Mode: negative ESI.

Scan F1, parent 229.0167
149.060	999	C9H9O2- (SO3 lost)
229.017	324	precursor
79.957	135
150.064	88
80.965	43	HO3S-
Annotation: The ion is C9H9O5S-. Likely class: Organic sulfuric acids and derivatives. Confidence 1.00. It comes off at 7.2 min. Collision energy 35.

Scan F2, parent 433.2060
113.024	999	C5H5O3-
433.206	893	precursor
257.175	697	C14H25O4-
75.008	653	C2H3O3-
59.014	570	C2H3O2-
85.029	500	C4H5O2-
239.164	493	C14H23O3-
71.014	459	C3H3O2-
87.008	335	C3H3O3-
72.993	257	C2HO3-
99.008	167	C4H3O3-
193.035	158	C6H9O7-
103.003	155	C3H3O4-
175.024	148	C6H7O6-
157.014	128	C6H5O5-
89.024	115	C3H5O3-
258.178	107
117.019	98	C4H5O4-
115.003	92	C4H3O4-
131.035	73	C5H7O4-
73.029	72	C3H5O2-
95.014	71	C5H3O2-
101.024	64	C4H5O3-
57.034	64	C3H5O-
115.040	58	C5H7O3-
114.027	56
133.014	52	C4H5O5-
415.196	42	C20H31O9- (H2O lost)
129.019	36
145.050	35
240.166	35
83.050	33
68.049	31
124.138	31
371.202	30
Annotation: Likely formula C20H34O10 ([M-H]-, ion C20H33O10-). Confidence 0.98. It comes off at 7.2 min. Collision energy 35.

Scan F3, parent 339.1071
163.076	999	C10H11O2-
113.024	556	C5H5O3-
85.029	461	C4H5O2-
59.014	222	C2H3O2-
99.008	158	C4H3O3-
95.014	114	C5H3O2-
71.014	112	C3H3O2-
75.009	92	C2H3O3-
164.079	86
117.019	64	C4H5O4-
89.024	53	C3H5O3-
129.019	49	C5H5O4-
87.008	43	C3H3O3-
103.003	42	C3H3O4-
115.003	39
57.034	36
72.993	34
Annotation: Likely formula C16H20O8 ([M-H]-, ion C16H19O8-). Likely class: Organooxygen compounds. Confidence 0.99. It comes off at 7.2 min. Collision energy 35.

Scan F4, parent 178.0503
134.061	999	C8H8NO- (CO2 lost)
178.050	487	precursor
135.064	87
56.014	41	C2H2NO-
77.039	40
Annotation: The ion is C9H8NO3-. Confidence 1.00. It comes off at 7.2 min. Collision energy 35.

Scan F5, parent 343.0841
343.084	999	precursor
167.107	390	C10H15O2-
229.017	370	C9H9O5S-
79.957	308
113.024	304	C5H5O3-
85.029	172	C4H5O2-
219.138	125	C14H19O2-
59.014	100	C2H3O2-
263.128	92	C15H19O4- (SO3 lost)
201.128	89	C14H17O-
99.008	47	C4H3O3-
230.020	46
71.014	39	C3H3O2-
149.060	38	C9H9O2-
245.118	35	C15H17O3- (H2O4S lost)
95.014	33	C5H3O2-
89.024	31	C3H5O3-
168.110	30
75.008	27	C2H3O3-
220.142	27
175.024	26	C6H7O6-
117.019	22	C4H5O4-
87.008	21	C3H3O3-
129.019	20	C5H5O4-
325.201	20
103.003	19	C3H3O4-
114.028	17
217.122	17	C14H17O2-
80.965	17	HO3S-
57.034	16	C3H5O-
72.993	15
115.003	15
264.131	15
193.035	14
Annotation: Likely formula C15H20O7S ([M-H]-, ion C15H19O7S-). Confidence 0.98. It comes off at 7.2 min. Collision energy 35.

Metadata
Mass spectrometer: Thermo Orbitrap Exploris 480
Run type: pooled QC
Sample metadata: material: Urine; chromatography: Reversed phase; ACQUITY UPLC HSS C18 (100 x 2.1mm,1.8um); sample source: Solvent Mixture
Study: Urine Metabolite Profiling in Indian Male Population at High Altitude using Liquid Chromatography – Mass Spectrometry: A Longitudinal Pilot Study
